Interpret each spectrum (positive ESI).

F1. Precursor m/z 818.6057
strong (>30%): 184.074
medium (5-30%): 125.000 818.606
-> ether phosphatidylcholine; PC O-40:7; C48H84NO7P; [M+H]+. Observed at 12.1 min.
Peaks: m/z 818.606 C48H85NO7P+ precursor | m/z 184.074 C5H15NO4P+ | m/z 125.000 C2H6O4P+

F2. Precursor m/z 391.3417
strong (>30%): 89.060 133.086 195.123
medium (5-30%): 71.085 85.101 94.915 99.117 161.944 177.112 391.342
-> The ion is C22H47O5+. Confidence 1.00. Observed at 12.2 min.
Peaks: m/z 391.342 C22H47O5+ precursor | m/z 195.123 C8H19O5+ | m/z 99.117 C7H15+ | m/z 85.101 C6H13+ | m/z 71.085 C5H11+

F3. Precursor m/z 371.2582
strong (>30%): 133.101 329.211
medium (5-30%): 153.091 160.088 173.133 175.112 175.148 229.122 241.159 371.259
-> The ion is C24H35O3+. Confidence 0.95. Observed at 12.2 min.
Peaks: m/z 371.259 C24H35O3+ precursor | m/z 329.211 C21H29O3+ (loss of C3H6) | m/z 241.159 C17H21O+ | m/z 229.122 C15H17O2+ | m/z 175.148 C13H19+ | m/z 175.112 C12H15O+ | m/z 173.133 C13H17+ | m/z 153.091 C9H13O2+ | m/z 133.101 C10H13+

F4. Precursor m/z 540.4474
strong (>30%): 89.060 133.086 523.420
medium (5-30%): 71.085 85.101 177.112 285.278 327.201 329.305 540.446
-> Ion C28H62NO8+, likely [M+NH4]+ of C28H58O8; structure open. Confidence 0.94. Observed at 12.4 min.
Peaks: m/z 540.446 C28H62NO8+ precursor | m/z 523.420 C28H59O8+ (loss of NH3) | m/z 327.201 C14H31O8+ | m/z 285.278 C18H37O2+ | m/z 85.101 C6H13+ | m/z 71.085 C5H11+
Chance of each structure for C28H58O8 [M+NH4]+: 0.52 CCCCCCCCCCCCCCOCCOCCOCCOCCOCCOCCOCCO | 0.48 not listed

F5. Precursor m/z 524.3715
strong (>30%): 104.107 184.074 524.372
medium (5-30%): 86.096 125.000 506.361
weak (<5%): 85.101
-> Lipid: LPC 18:0 (C26H54NO7P, [M+H]+). Branching and the place of the chain on the backbone are not determined. Observed at 12.4 min.
Peaks: m/z 524.372 C26H55NO7P+ precursor | m/z 506.361 C26H53NO6P+ (loss of H2O) | m/z 184.074 C5H15NO4P+ | m/z 125.000 C2H6O4P+ | m/z 104.107 C5H14NO+ | m/z 86.096 C5H12N+

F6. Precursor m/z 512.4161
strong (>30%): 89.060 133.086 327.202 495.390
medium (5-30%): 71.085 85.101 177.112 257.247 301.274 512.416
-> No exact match. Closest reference: Polidocanol, CCCCCCCCCCCCOCCOCCOCCOCCOCCOCCOCCOCCOCCO ([M+NH4]+ 600.4681), shifted by -88.0524 (-C4H8O2). (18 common, 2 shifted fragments) That gives C26H54O8 ([M+NH4]+). Treat the relationship as a lead only. Observed at 12.5 min.
Peaks: m/z 512.416 C26H58NO8+ precursor | m/z 495.390 C26H55O8+ (loss of NH3) | m/z 327.202 C14H31O8+ | m/z 257.247 C16H33O2+ | m/z 177.112 C8H17O4+ | m/z 133.086 C6H13O3+ | m/z 89.060 C4H9O2+ | m/z 85.101 C6H13+ | m/z 71.085 C5H11+

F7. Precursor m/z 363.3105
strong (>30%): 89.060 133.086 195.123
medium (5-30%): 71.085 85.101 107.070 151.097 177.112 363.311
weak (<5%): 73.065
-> The ion is C20H43O5+. Class: Organooxygen compounds. Confidence 1.00. Observed at 12.5 min.
Peaks: m/z 363.311 C20H43O5+ precursor | m/z 195.123 C8H19O5+ | m/z 151.097 C6H15O4+ | m/z 107.070 C4H11O3+ | m/z 85.101 C6H13+ | m/z 71.085 C5H11+

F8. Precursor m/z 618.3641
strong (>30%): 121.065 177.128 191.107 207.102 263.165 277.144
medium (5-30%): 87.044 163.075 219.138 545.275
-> Ion C34H52NO9+, likely [M+NH4]+ of C34H48O9; structure open. Confidence 0.93. Observed at 12.6 min.
Peaks: m/z 545.275 C30H41O9+ (loss of C4H11N) | m/z 277.144 C16H21O4+ | m/z 263.165 C16H23O3+ | m/z 219.138 C14H19O2+ | m/z 207.102 C12H15O3+ | m/z 191.107 C12H15O2+ | m/z 177.128 C12H17O+ | m/z 163.075 C10H11O2+ | m/z 121.065 C8H9O+ | m/z 87.044 C4H7O2+

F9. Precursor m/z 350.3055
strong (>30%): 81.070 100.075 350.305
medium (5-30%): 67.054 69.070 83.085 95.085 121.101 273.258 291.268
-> Ion C22H40NO2+, likely [M+H]+ of C22H39NO2; structure open. Confidence 0.72. Observed at 12.7 min.
Peaks: m/z 350.305 C22H40NO2+ precursor | m/z 291.268 C20H35O+ (loss of C2H5NO) | m/z 273.258 C20H33+ (loss of C2H7NO2) | m/z 121.101 C9H13+ | m/z 100.075 C5H10NO+ | m/z 95.085 C7H11+ | m/z 83.085 C6H11+ | m/z 81.070 C6H9+ | m/z 69.070 C5H9+ | m/z 67.054 C5H7+

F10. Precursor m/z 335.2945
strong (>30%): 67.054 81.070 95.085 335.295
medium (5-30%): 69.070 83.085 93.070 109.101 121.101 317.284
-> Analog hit: FA 18:2;O | [M+H-H2O]+ | delta +56.0626 | +C4H8. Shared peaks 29, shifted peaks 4. That gives C22H39O2+. Reads as C4H8 more (longer chain). The link is tentative. Observed at 12.7 min.
Peaks: m/z 335.295 C22H39O2+ precursor | m/z 317.284 C22H37O+ (loss of H2O) | m/z 121.101 C9H13+ | m/z 109.101 C8H13+ | m/z 95.085 C7H11+ | m/z 93.070 C7H9+ | m/z 83.085 C6H11+ | m/z 81.070 C6H9+ | m/z 69.070 C5H9+ | m/z 67.054 C5H7+

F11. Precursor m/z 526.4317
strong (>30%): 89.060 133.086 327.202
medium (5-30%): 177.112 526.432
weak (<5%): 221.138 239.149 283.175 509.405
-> Ion C27H60NO8+, likely [M+NH4]+ of C27H56O8; structure open. Class: Organooxygen compounds. Confidence 0.90. Observed at 12.7 min.
Peaks: m/z 526.432 C27H60NO8+ precursor | m/z 509.405 C27H57O8+ (loss of NH3) | m/z 327.202 C14H31O8+ | m/z 283.175 C12H27O7+ | m/z 239.149 C10H23O6+

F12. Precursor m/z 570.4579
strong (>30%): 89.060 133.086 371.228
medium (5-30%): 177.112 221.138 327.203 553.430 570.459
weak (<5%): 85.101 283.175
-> Ion C29H64NO9+, likely [M+NH4]+ of C29H60O9; structure open. Confidence 0.93. Observed at 12.7 min.
Peaks: m/z 570.459 C29H64NO9+ precursor | m/z 553.430 C29H61O9+ (loss of NH3) | m/z 371.228 C16H35O9+ | m/z 283.175 C12H27O7+ | m/z 221.138 C10H21O5+ | m/z 177.112 C8H17O4+ | m/z 133.086 C6H13O3+ | m/z 89.060 C4H9O2+ | m/z 85.101 C6H13+
Chance of each structure for C29H60O9 [M+NH4]+: 0.23 CCCCCCCCCCCC(C)OCCOCCOCCOCCOCCOCCOCCOCCO | 0.06 CCCCCCCCCCCCCOCCOCCOCCOCCOCCOCCOCCOCCO | 0.03 CCCCCCC(CCCCCC)OCCOCCOCCOCCOCCOCCOCCOCCO (in silico) | 0.68 not listed

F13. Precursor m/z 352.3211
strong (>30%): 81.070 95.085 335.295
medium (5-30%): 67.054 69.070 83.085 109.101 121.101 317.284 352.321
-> The ion is C22H42NO2+. Confidence 0.99. Observed at 12.9 min.
Peaks: m/z 352.321 C22H42NO2+ precursor | m/z 335.295 C22H39O2+ (loss of NH3) | m/z 317.284 C22H37O+ (loss of H2O + NH3) | m/z 121.101 C9H13+ | m/z 109.101 C8H13+ | m/z 95.085 C7H11+ | m/z 83.085 C6H11+ | m/z 81.070 C6H9+ | m/z 69.070 C5H9+ | m/z 67.054 C5H7+

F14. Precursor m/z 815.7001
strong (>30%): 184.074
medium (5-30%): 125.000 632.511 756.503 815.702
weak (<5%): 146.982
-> Ion C47H96N2O6P+, likely [M+H]+ of C47H95N2O6P; structure open. Class: Sphingolipids. Confidence 1.00. Observed at 13.0 min.
Peaks: m/z 815.702 C47H96N2O6P+ precursor | m/z 184.074 C5H15NO4P+ | m/z 125.000 C2H6O4P+

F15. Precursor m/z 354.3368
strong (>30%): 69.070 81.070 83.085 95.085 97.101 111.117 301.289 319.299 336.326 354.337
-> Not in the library, but it fragments like FA 22:1 amide offset by +15.9949 = +O. 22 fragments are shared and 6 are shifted. So [M+H]+ of C22H43NO2. The formula is firmer than the structure. Observed at 13.2 min.
Peaks: m/z 354.337 C22H44NO2+ precursor | m/z 319.299 C22H39O+ (loss of H2O + NH3) | m/z 111.117 C8H15+ | m/z 97.101 C7H13+ | m/z 95.085 C7H11+ | m/z 83.085 C6H11+ | m/z 81.070 C6H9+ | m/z 69.070 C5H9+

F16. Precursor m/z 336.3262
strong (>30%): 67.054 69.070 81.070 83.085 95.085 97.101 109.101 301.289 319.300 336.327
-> The ion is C22H42NO+. Confidence 0.99. May be an in-source fragment of F15. Observed at 13.2 min.
Peaks: m/z 336.327 C22H42NO+ precursor | m/z 319.300 C22H39O+ (loss of NH3) | m/z 301.289 C22H37+ (loss of H2O + NH3) | m/z 109.101 C8H13+ | m/z 97.101 C7H13+ | m/z 95.085 C7H11+ | m/z 83.085 C6H11+ | m/z 81.070 C6H9+ | m/z 69.070 C5H9+ | m/z 67.054 C5H7+

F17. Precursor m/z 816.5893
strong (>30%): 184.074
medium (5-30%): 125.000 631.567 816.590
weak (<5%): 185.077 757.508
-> [M+H]+ of PC O-40:8, C48H82NO7P (rule-based lipid annotation). Observed at 13.2 min.
Peaks: m/z 816.590 C48H83NO7P+ precursor | m/z 631.567 C41H75O4+ | m/z 184.074 C5H15NO4P+ | m/z 125.000 C2H6O4P+

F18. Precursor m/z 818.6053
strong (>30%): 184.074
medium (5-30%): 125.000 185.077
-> Lipid: PC O-40:7 (C48H84NO7P, [M+H]+). Only the total of carbons and double bonds is known. Observed at 13.3 min.
Peaks: m/z 184.074 C5H15NO4P+ | m/z 125.000 C2H6O4P+

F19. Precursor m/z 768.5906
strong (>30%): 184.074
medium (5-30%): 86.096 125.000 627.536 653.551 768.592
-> Level 3: PC O-36:4 | C44H82NO7P | [M+H]+. Observed at 13.4 min.
Peaks: m/z 768.592 C44H83NO7P+ precursor | m/z 653.551 C43H73O4+ | m/z 184.074 C5H15NO4P+ | m/z 125.000 C2H6O4P+ | m/z 86.096 C5H12N+

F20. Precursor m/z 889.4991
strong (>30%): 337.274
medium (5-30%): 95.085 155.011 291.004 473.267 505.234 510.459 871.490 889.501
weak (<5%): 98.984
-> Unassigned. Observed at 13.4 min.

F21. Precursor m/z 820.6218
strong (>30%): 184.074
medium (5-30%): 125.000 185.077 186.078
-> ether phosphatidylcholine; PC O-40:6; C48H86NO7P; [M+H]+. Observed at 13.8 min.
Peaks: m/z 184.074 C5H15NO4P+ | m/z 125.000 C2H6O4P+

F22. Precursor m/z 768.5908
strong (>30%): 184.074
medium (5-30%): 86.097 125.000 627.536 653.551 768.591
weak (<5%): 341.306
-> ether phosphatidylcholine; PC O-36:4; C44H82NO7P; [M+H]+. Observed at 14.3 min.
Peaks: m/z 768.591 C44H83NO7P+ precursor | m/z 653.551 C43H73O4+ | m/z 627.536 C41H71O4+ | m/z 184.074 C5H15NO4P+ | m/z 125.000 C2H6O4P+ | m/z 86.097 C5H12N+

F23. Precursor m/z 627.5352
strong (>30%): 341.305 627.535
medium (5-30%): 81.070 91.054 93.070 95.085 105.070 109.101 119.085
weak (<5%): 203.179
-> Ion C41H71O4+, likely [M+H-H2O]+ of C41H72O5; structure open. Class: Glycerolipids. Confidence 0.93. Observed at 14.3 min.
Peaks: m/z 627.535 C41H71O4+ precursor | m/z 341.305 C21H41O3+ | m/z 203.179 C15H23+ | m/z 119.085 C9H11+ | m/z 109.101 C8H13+ | m/z 105.070 C8H9+ | m/z 95.085 C7H11+ | m/z 93.070 C7H9+ | m/z 91.054 C7H7+ | m/z 81.070 C6H9+

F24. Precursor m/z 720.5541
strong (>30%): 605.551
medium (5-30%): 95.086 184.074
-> The ion is C39H79NO8P+. Confidence 1.00. Observed at 14.4 min.
Peaks: m/z 184.074 C5H15NO4P+ | m/z 95.086 C7H11+

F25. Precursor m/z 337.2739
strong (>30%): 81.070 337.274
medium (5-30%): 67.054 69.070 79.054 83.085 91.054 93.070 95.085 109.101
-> The ion is C21H37O3+. Confidence 1.00. Observed at 14.5 min.
Peaks: m/z 337.274 C21H37O3+ precursor | m/z 109.101 C8H13+ | m/z 95.085 C7H11+ | m/z 93.070 C7H9+ | m/z 91.054 C7H7+ | m/z 83.085 C6H11+ | m/z 81.070 C6H9+ | m/z 79.054 C6H7+ | m/z 69.070 C5H9+ | m/z 67.054 C5H7+

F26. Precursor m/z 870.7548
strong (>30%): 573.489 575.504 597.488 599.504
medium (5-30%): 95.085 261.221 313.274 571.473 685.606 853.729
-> [M+NH4]+ of TG 52:5, C55H96O6 (rule-based lipid annotation). Sum composition; the individual chains are not resolved. Observed at 14.6 min.
Peaks: m/z 853.729 C55H97O6+ (loss of NH3) | m/z 599.504 C39H67O4+ | m/z 597.488 C39H65O4+ | m/z 575.504 C37H67O4+ | m/z 573.489 C37H65O4+ | m/z 571.473 C37H63O4+ | m/z 313.274 C19H37O3+ | m/z 261.221 C18H29O+ | m/z 95.085 C7H11+

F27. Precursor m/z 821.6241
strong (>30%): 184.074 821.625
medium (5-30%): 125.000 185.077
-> Unassigned. Observed at 14.8 min.

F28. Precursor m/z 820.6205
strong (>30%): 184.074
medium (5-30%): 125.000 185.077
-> ether phosphatidylcholine; PC O-40:6; C48H86NO7P; [M+H]+. Only the total of carbons and double bonds is known. Observed at 14.8 min.
Peaks: m/z 184.074 C5H15NO4P+ | m/z 125.000 C2H6O4P+

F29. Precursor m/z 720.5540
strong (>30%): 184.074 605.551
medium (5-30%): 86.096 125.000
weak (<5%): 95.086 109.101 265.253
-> Lipid: PC 31:0 (C39H78NO8P, [M+H]+). Observed at 14.9 min.
Peaks: m/z 184.074 C5H15NO4P+ | m/z 125.000 C2H6O4P+ | m/z 95.086 C7H11+ | m/z 86.096 C5H12N+

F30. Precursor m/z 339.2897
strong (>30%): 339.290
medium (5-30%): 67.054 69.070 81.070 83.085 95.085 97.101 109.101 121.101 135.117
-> Ion C21H39O3+, likely [M+H-H2O]+ of C21H40O4; structure open. Class: Glycerolipids. Confidence 0.95. Observed at 15.2 min.
Peaks: m/z 339.290 C21H39O3+ precursor | m/z 135.117 C10H15+ | m/z 121.101 C9H13+ | m/z 109.101 C8H13+ | m/z 97.101 C7H13+ | m/z 95.085 C7H11+ | m/z 83.085 C6H11+ | m/z 81.070 C6H9+ | m/z 69.070 C5H9+ | m/z 67.054 C5H7+

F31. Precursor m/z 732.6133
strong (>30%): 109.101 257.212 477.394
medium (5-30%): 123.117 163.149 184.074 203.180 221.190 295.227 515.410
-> Level 3: TG 42:4 | C45H78O6 | [M+NH4]+. Observed at 15.4 min.
Peaks: m/z 515.410 C33H55O4+ | m/z 477.394 C30H53O4+ | m/z 295.227 C18H31O3+ | m/z 257.212 C15H29O3+ | m/z 221.190 C15H25O+ | m/z 203.180 C15H23+ | m/z 163.149 C12H19+ | m/z 123.117 C9H15+ | m/z 109.101 C8H13+

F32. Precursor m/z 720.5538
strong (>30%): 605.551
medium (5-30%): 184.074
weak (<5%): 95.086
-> The ion is C39H79NO8P+. Class: Glycerophospholipids. Confidence 1.00. Observed at 15.4 min.
Peaks: m/z 184.074 C5H15NO4P+ | m/z 95.086 C7H11+

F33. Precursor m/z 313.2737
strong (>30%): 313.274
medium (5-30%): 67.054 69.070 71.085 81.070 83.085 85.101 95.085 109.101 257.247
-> The ion is C19H37O3+. Class: Glycerolipids. Confidence 1.00. Observed at 15.5 min.
Peaks: m/z 313.274 C19H37O3+ precursor | m/z 257.247 C16H33O2+ (loss of C3H4O) | m/z 109.101 C8H13+ | m/z 95.085 C7H11+ | m/z 85.101 C6H13+ | m/z 83.085 C6H11+ | m/z 81.070 C6H9+ | m/z 71.085 C5H11+ | m/z 69.070 C5H9+ | m/z 67.054 C5H7+

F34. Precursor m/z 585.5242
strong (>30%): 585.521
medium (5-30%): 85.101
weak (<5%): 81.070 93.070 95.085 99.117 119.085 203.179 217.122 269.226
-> Best formula C39H68O3 as [M+H]+; not identified further. Observed at 16.1 min.
Peaks: m/z 585.521 C39H69O3+ precursor | m/z 269.226 C20H29+ | m/z 217.122 C14H17O2+ | m/z 203.179 C15H23+ | m/z 119.085 C9H11+ | m/z 99.117 C7H15+ | m/z 95.085 C7H11+ | m/z 93.070 C7H9+ | m/z 85.101 C6H13+ | m/z 81.070 C6H9+

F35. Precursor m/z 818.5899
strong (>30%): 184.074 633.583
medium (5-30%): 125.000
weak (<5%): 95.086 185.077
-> PS 38:1, C44H84NO10P, [M+H]+; phosphatidylserine by its class-specific fragments. Observed at 16.3 min.
Peaks: m/z 633.583 C41H77O4+

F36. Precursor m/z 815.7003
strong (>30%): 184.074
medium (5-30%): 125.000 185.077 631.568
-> Fragments are those of a sphingomyelin. Mass fits SM 42:1;O2, C47H95N2O6P, as [M+H]+. Observed at 16.5 min.
Peaks: m/z 184.074 C5H15NO4P+ | m/z 125.000 C2H6O4P+

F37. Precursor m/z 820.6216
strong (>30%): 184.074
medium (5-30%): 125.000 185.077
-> Ion C48H87NO7P+, likely [M+H]+ of C48H86NO7P; structure open. Class: Glycerophospholipids. Confidence 0.98. Observed at 16.6 min.
Peaks: m/z 184.074 C5H15NO4P+ | m/z 125.000 C2H6O4P+

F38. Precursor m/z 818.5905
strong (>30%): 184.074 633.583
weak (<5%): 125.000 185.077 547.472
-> Fragments are those of a phosphatidylserine. Mass fits PS 38:1, C44H84NO10P, as [M+H]+. Observed at 17.1 min.
Peaks: m/z 633.583 C41H77O4+

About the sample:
Acquired on: Orbitrap Fusion Lumos
Sample: run type: blank; method: C18 reverse phase, positive ESI, Orbitrap Fusion Lumos
Project: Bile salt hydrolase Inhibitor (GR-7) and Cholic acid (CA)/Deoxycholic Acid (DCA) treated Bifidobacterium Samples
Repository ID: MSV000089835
